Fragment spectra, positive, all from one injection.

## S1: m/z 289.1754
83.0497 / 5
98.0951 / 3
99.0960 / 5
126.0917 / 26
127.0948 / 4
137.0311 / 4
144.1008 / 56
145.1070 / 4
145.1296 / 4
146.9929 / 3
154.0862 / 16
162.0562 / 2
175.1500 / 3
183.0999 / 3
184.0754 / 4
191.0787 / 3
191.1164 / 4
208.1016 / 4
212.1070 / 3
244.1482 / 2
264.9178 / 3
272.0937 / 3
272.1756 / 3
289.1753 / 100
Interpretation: C13H25N2O5+; most likely C13H24N2O5 as [M+H]+. No structure assigned. Likely class: Carboxylic acids and derivatives. Estimated probability 0.92. tR 71 s.
Annotated peaks: 289.1753 precursor; 191.1164 C11H15N2O+; 183.0999 C10H15O3+; 154.0862 C8H12NO2+; 144.1008 C7H14NO2+; 126.0917 C7H12NO+; 98.0951 C6H12N+; 83.0497 C5H7O+

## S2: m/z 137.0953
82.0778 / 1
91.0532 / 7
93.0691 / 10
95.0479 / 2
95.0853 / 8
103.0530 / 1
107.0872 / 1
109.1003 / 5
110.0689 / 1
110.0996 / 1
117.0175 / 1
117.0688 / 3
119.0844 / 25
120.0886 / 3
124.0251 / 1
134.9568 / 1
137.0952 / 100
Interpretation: The ion is C9H13O+. May be an in-source fragment. Estimated probability 1.00. tR 97 s.
Annotated peaks: 137.0952 precursor; 119.0844 C9H11+; 109.1003 C8H13+; 103.0530 C8H7+; 95.0853 C7H11+; 95.0479 C6H7O+; 93.0691 C7H9+; 91.0532 C7H7+

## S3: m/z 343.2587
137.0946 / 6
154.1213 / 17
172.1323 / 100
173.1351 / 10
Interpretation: The ion is C18H35N2O4+. Likely class: Carboxylic acids and derivatives. Estimated probability 1.00. tR 98 s.
Annotated peaks: 172.1323 C9H18NO2+; 154.1213 C9H16NO+; 137.0946 C9H13O+

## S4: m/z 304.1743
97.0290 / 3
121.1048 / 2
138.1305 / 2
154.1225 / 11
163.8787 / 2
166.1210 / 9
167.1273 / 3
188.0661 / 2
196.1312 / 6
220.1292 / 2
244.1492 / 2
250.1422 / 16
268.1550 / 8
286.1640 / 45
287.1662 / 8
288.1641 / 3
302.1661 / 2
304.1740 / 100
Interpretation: C14H26NO6+; most likely C14H25NO6 as [M+H]+. No structure assigned. Estimated probability 0.95. tR 119 s.
Annotated peaks: 304.1740 precursor; 286.1640 C14H24NO5+; 250.1422 C14H20NO3+; 196.1312 C11H18NO2+; 166.1210 C10H16NO+; 154.1225 C9H16NO+
Ranked candidates for C14H25NO6 [M+H]+: O=C(O)CC1(CNCC2(O)OCC(O)C2O)CCCCC1 (in silico): 14%; CC(C)CC1CC(=O)N(CC2(O)OCC(O)C(O)C2O)C1: 3%; something else: 83%

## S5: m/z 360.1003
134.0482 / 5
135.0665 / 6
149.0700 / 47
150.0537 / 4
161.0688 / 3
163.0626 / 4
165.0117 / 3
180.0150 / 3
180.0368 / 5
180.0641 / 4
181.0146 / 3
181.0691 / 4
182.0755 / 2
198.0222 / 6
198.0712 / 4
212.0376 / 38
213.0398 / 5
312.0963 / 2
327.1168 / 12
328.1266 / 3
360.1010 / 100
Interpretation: C17H17N3O4S, [M+H]+: Omeprazole sulfide 5-carboxylic acid or an isomer (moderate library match). COc1ccc2[nH]c(SCc3ncc(C(=O)O)c(OC)c3C)nc2c1. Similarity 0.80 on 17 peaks. tR 167 s.
Annotated peaks: 360.1010 precursor; 312.0963 C16H14N3O4+; 212.0376 C9H10NO3S+; 180.0641 C9H10NO3+; 165.0117 C7H5N2OS+; 161.0688 C9H9N2O+; 150.0537 C8H8NO2+; 149.0700 C8H9N2O+; 135.0665 C8H9NO+•

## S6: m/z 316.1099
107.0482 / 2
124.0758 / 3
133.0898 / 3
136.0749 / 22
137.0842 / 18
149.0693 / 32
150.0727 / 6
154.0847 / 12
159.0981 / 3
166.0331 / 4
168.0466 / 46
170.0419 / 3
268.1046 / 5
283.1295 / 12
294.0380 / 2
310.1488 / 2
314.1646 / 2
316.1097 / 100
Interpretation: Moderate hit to Omeprazole 4-desmethylthioether, COc1ccc2[nH]c(SCc3[nH]cc(C)c(=O)c3C)nc2c1; C16H17N3O2S as [M+H]+. The formula is firmer than the structure. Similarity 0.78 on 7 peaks. tR 175 s.
Annotated peaks: 316.1097 precursor; 283.1295 C16H17N3O2+•; 268.1046 C15H14N3O2+; 168.0466 C8H10NOS+; 149.0693 C8H9N2O+; 136.0749 C8H10NO+

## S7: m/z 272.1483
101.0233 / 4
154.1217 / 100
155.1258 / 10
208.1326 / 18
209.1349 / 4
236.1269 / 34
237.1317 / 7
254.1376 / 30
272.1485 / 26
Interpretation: C13H22NO5+; most likely C13H21NO5 as [M+H]+. No structure assigned. Likely class: Carboxylic acids and derivatives. Estimated probability 0.99. tR 178 s.
Annotated peaks: 272.1485 precursor; 254.1376 C13H20NO4+; 236.1269 C13H18NO3+; 208.1326 C12H18NO2+; 154.1217 C9H16NO+; 101.0233 C4H5O3+
Ranked candidates for C13H21NO5 [M+H]+: O=C(O)CCC(=O)NCC1(CC(=O)O)CCCCC1 (in silico): 20%; something else: 80%

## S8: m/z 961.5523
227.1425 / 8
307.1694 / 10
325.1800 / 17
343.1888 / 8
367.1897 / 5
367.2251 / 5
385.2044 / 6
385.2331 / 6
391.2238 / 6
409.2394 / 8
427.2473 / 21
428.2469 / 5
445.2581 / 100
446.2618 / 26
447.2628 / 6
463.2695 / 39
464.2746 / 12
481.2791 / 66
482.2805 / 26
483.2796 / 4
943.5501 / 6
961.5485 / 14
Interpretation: The ion is C52H81O16+. Estimated probability 0.93. tR 216 s.
Annotated peaks: 961.5485 precursor; 483.2796 C22H43O11+; 481.2791 C26H41O8+; 463.2695 C26H39O7+; 445.2581 C26H37O6+; 427.2473 C26H35O5+; 409.2394 C19H37O9+; 391.2238 C26H31O3+; 385.2331 C24H33O4+; 385.2044 C16H33O10+; 367.2251 C24H31O3+; 367.1897 C23H27O4+; 343.1888 C21H27O4+; 325.1800 C21H25O3+; 307.1694 C21H23O2+; 227.1425 C16H19O+

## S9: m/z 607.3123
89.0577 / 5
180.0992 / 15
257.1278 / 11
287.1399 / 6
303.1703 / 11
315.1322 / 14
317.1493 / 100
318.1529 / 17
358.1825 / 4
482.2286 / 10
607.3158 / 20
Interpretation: C33H43N4O7+; most likely C33H42N4O7 as [M+H]+. No structure assigned. Estimated probability 0.95. tR 230 s.
Annotated peaks: 607.3158 precursor; 358.1825 C17H28NO7+; 315.1322 C17H19N2O4+; 257.1278 C15H17N2O2+
Ranked candidates for C33H42N4O7 [M+H]+: C=CC1=C(C)C(Cc2[nH]c(Cc3[nH]c(C=C4NC(=O)C(C)C4CC)c(C)c3CCC(=O)O)c(CC(O)C(=O)O)c2C)NC1=O: 8%; C=CC1=C(C)C(Cc2[nH]c(Cc3[nH]c(C=C4NC(=O)C(C)C4CCO)c(C)c3CCC(=O)O)c(CCC(=O)O)c2C)NC1=O: 4%; C=CC1=C(C)C(Cc2[nH]c(Cc3[nH]c(C=C4NC(=O)C(C)C4C(C)O)c(C)c3CCC(=O)O)c(CCC(=O)O)c2C)NC1=O: 4%; CC=C1C(=O)NC(Cc2[nH]c(Cc3[nH]c(C=C4NC(=O)C(C)C4CC)c(C)c3CCC(=O)O)c(CCC(=O)O)c2C)C1=CO: 3%; something else: 81%

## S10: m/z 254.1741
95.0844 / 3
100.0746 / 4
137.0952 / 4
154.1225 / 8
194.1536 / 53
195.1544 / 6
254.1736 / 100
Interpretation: The ion is C14H24NO3+. Estimated probability 0.97. tR 243 s.
Annotated peaks: 254.1736 precursor; 194.1536 C12H20NO+; 154.1225 C9H16NO+; 137.0952 C9H13O+; 100.0746 C5H10NO+; 95.0844 C7H11+

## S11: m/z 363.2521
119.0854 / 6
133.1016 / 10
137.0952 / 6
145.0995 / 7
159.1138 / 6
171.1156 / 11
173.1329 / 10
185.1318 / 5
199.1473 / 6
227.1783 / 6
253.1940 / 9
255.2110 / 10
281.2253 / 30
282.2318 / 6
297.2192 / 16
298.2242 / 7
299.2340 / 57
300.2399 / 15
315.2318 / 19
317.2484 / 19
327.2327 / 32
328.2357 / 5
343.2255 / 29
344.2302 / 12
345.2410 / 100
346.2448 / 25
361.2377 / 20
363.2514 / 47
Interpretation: The ion is C22H35O4+. Estimated probability 0.99. tR 278 s.
Annotated peaks: 363.2514 precursor; 345.2410 C22H33O3+; 315.2318 C21H31O2+; 299.2340 C21H31O+; 297.2192 C21H29O+; 281.2253 C21H29+; 253.1940 C19H25+; 227.1783 C17H23+; 199.1473 C15H19+; 185.1318 C14H17+; 171.1156 C13H15+; 145.0995 C11H13+; 137.0952 C9H13O+; 119.0854 C9H11+

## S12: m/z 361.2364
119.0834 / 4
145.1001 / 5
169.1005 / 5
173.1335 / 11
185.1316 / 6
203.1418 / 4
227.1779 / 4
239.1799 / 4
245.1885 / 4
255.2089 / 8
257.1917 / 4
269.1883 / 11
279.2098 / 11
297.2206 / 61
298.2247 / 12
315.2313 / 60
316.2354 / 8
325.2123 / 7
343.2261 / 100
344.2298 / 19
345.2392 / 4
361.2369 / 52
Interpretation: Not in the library, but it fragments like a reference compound (C=CC1(C)CC(O)C2(CCC3C(C)(C(=O)O)CCCC3(C)C2=O)C1) offset by +26.0157 = +C2H2. So [M+H]+ of C22H32O4. The scaffold is a hypothesis. tR 280 s.
Annotated peaks: 361.2369 precursor; 343.2261 C22H31O3+; 325.2123 C22H29O2+; 315.2313 C21H31O2+; 297.2206 C21H29O+; 279.2098 C21H27+; 255.2089 C19H27+; 227.1779 C17H23+; 185.1316 C14H17+; 145.1001 C11H13+

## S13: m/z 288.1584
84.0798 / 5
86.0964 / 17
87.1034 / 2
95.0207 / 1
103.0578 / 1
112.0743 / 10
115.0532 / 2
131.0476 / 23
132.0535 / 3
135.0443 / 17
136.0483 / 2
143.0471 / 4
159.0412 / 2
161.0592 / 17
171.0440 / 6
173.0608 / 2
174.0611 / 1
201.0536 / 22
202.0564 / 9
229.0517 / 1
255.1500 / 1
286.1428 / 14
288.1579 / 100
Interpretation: C17H22NO3+; most likely C17H21NO3 as [M+H]+. No structure assigned. Likely class: Benzodioxoles. Estimated probability 0.99. tR 295 s.
Annotated peaks: 288.1579 precursor; 201.0536 C12H9O3+; 171.0440 C11H7O2+; 161.0592 C10H9O2+; 143.0471 C10H7O+; 135.0443 C8H7O2+; 131.0476 C9H7O+; 115.0532 C9H7+; 112.0743 C6H10NO+; 86.0964 C5H12N+; 84.0798 C5H10N+
Ranked candidates for C17H21NO3 [M+H]+: 5-(1,3-benzodioxol-5-yl)-1-piperidin-1-ylpent-4-en-1-one, O=C(CCC=Cc1ccc2c(c1)OCO2)N1CCCCC1 (in silico): 15%; something else: 85%

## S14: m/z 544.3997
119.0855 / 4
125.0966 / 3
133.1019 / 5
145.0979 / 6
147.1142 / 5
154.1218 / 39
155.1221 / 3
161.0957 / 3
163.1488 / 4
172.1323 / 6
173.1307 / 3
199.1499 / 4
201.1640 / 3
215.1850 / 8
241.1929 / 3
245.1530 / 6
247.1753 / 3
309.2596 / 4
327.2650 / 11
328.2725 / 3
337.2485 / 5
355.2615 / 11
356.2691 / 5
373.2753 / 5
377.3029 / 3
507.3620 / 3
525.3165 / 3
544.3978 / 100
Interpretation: The ion is C33H54NO5+. Estimated probability 0.91. tR 327 s.
Annotated peaks: 544.3978 precursor; 377.3029 C24H41O3+; 356.2691 C24H36O2+•; 355.2615 C24H35O2+; 337.2485 C24H33O+; 327.2650 C23H35O+; 245.1530 C16H21O2+; 241.1929 C18H25+; 173.1307 C13H17+; 172.1323 C9H18NO2+; 161.0957 C11H13O+; 154.1218 C9H16NO+; 119.0855 C9H11+

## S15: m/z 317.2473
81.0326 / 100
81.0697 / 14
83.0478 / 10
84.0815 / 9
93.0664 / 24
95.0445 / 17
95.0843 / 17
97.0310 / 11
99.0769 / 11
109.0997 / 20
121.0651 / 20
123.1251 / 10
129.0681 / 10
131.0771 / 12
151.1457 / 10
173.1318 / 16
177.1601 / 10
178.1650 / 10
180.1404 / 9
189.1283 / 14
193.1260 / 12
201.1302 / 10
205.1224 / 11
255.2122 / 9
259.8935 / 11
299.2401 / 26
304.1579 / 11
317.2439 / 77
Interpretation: The ion is C21H33O2+. Estimated probability 0.99. tR 338 s.
Annotated peaks: 205.1224 C13H17O2+; 173.1318 C13H17+; 129.0681 C10H9+; 121.0651 C8H9O+; 109.0997 C8H13+; 95.0843 C7H11+; 83.0478 C5H7O+; 81.0697 C6H9+; 81.0326 C5H5O+

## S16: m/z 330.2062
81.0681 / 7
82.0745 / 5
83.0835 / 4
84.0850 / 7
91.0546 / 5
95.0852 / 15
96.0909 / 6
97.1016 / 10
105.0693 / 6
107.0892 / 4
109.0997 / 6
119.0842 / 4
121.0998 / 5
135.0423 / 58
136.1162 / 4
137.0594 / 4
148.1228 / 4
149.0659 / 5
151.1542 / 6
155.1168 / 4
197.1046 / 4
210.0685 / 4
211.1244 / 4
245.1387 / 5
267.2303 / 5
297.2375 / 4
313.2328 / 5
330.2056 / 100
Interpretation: The ion is C20H28NO3+. Estimated probability 0.93. tR 345 s.
Annotated peaks: 330.2056 precursor; 137.0594 C8H9O2+; 135.0423 C8H7O2+; 121.0998 C9H13+; 119.0842 C9H11+; 109.0997 C8H13+; 105.0693 C8H9+; 97.1016 C7H13+; 95.0852 C7H11+; 91.0546 C7H7+

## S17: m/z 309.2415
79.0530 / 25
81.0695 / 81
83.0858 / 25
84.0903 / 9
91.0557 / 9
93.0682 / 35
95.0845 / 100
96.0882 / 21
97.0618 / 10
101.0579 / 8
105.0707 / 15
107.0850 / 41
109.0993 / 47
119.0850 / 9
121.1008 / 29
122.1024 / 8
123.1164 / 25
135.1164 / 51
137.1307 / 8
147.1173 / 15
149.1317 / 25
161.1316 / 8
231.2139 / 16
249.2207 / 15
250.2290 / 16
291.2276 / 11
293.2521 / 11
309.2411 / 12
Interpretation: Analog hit: Avocadene 1-acetate | C=CCCCCCCCCCCCC(O)CC(O)COC(C)=O | [M+H-H2O]+ | delta -2.0157 | -H2. Ion formula C19H33O3+. The scaffold is a hypothesis. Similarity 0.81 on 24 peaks. tR 346 s.
Annotated peaks: 309.2411 precursor; 249.2207 C17H29O+; 161.1316 C12H17+; 149.1317 C11H17+; 137.1307 C10H17+; 135.1164 C10H15+; 123.1164 C9H15+; 121.1008 C9H13+; 119.0850 C9H11+; 107.0850 C8H11+; 95.0845 C7H11+; 93.0682 C7H9+; 83.0858 C6H11+; 81.0695 C6H9+; 79.0530 C6H7+

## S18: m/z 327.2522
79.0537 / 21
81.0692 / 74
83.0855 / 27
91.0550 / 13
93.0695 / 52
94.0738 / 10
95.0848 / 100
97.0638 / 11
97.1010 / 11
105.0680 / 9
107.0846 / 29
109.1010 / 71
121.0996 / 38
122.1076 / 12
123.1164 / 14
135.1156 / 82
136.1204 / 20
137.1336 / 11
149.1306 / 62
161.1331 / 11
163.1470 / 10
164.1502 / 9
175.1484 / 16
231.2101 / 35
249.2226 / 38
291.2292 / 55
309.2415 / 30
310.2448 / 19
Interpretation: Level 3: related to the [M+H]+ ion of Avocadene 2-acetate, C=CCCCCCCCCCCCC(O)CC(CO)OC(C)=O, with -H2 (-2.0157 Da). Likely C19H34O4, observed as [M+H]+. Probably two fewer hydrogens (one more ring or double bond); the site is not known. The formula is firmer than the structure. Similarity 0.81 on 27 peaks. tR 346 s.
Annotated peaks: 231.2101 C17H27+; 163.1470 C12H19+; 149.1306 C11H17+; 135.1156 C10H15+; 123.1164 C9H15+; 121.0996 C9H13+; 109.1010 C8H13+; 107.0846 C8H11+; 97.1010 C7H13+; 95.0848 C7H11+; 93.0695 C7H9+; 83.0855 C6H11+; 81.0692 C6H9+; 79.0537 C6H7+

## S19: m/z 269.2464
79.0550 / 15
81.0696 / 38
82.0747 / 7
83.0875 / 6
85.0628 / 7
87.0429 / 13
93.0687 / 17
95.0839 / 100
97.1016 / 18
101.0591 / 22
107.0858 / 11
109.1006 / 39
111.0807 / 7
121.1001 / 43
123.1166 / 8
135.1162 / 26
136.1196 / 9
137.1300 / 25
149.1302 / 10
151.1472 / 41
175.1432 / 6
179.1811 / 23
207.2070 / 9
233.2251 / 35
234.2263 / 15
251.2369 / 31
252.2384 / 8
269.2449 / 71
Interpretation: The ion is C17H33O2+. Estimated probability 1.00. tR 348 s.
Annotated peaks: 269.2449 precursor; 251.2369 C17H31O+; 233.2251 C17H29+; 151.1472 C11H19+; 135.1162 C10H15+; 123.1166 C9H15+; 121.1001 C9H13+; 111.0807 C7H11O+; 109.1006 C8H13+; 107.0858 C8H11+; 101.0591 C5H9O2+; 97.1016 C7H13+; 95.0839 C7H11+; 93.0687 C7H9+; 87.0429 C4H7O2+; 81.0696 C6H9+

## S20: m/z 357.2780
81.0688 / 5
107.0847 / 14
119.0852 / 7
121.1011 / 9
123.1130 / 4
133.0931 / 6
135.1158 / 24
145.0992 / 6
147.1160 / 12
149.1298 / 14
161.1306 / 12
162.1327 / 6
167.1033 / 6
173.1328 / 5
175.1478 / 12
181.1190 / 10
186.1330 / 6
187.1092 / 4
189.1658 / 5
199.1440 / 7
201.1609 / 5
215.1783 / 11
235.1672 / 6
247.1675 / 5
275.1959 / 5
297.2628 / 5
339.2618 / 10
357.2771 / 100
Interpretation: The ion is C24H37O2+. Estimated probability 1.00. tR 382 s.
Annotated peaks: 357.2771 precursor; 247.1675 C16H23O2+; 235.1672 C15H23O2+; 215.1783 C16H23+; 187.1092 C13H15O+; 175.1478 C13H19+; 161.1306 C12H17+; 147.1160 C11H15+; 145.0992 C11H13+; 135.1158 C10H15+; 121.1011 C9H13+; 119.0852 C9H11+; 107.0847 C8H11+; 81.0688 C6H9+

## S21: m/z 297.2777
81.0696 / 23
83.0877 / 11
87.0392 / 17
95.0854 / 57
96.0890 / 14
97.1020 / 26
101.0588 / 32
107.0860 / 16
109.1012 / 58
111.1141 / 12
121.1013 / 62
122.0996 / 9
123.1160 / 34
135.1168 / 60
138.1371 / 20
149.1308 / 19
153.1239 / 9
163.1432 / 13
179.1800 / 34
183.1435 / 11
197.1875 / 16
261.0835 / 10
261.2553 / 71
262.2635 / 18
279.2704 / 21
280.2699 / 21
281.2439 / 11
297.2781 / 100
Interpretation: The ion is C19H37O2+. Estimated probability 1.00. tR 390 s.
Annotated peaks: 297.2781 precursor; 281.2439 C18H33O2+; 261.2553 C19H33+; 197.1875 C13H25O+; 149.1308 C11H17+; 135.1168 C10H15+; 123.1160 C9H15+; 121.1013 C9H13+; 109.1012 C8H13+; 107.0860 C8H11+; 101.0588 C5H9O2+; 95.0854 C7H11+; 81.0696 C6H9+

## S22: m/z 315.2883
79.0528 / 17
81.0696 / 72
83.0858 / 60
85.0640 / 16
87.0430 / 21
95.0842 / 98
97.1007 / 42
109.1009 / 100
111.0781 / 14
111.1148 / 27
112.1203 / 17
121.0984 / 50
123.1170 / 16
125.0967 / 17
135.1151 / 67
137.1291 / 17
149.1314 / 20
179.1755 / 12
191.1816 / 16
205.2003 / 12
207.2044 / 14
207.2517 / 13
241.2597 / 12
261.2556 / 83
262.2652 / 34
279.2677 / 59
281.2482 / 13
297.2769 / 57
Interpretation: The ion is C19H39O3+. Estimated probability 1.00. tR 390 s.
Annotated peaks: 297.2769 C19H37O2+; 279.2677 C19H35O+; 261.2556 C19H33+; 149.1314 C11H17+; 135.1151 C10H15+; 123.1170 C9H15+; 109.1009 C8H13+; 97.1007 C7H13+; 95.0842 C7H11+; 87.0430 C4H7O2+; 85.0640 C5H9O+; 83.0858 C6H11+; 81.0696 C6H9+; 79.0528 C6H7+

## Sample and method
Sample origin: Homo sapiens
Mass spectrometer: maXis
Study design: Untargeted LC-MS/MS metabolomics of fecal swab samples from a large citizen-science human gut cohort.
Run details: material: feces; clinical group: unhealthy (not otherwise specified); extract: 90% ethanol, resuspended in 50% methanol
Title: AmericanGut3K dataset
Tags: Fecal
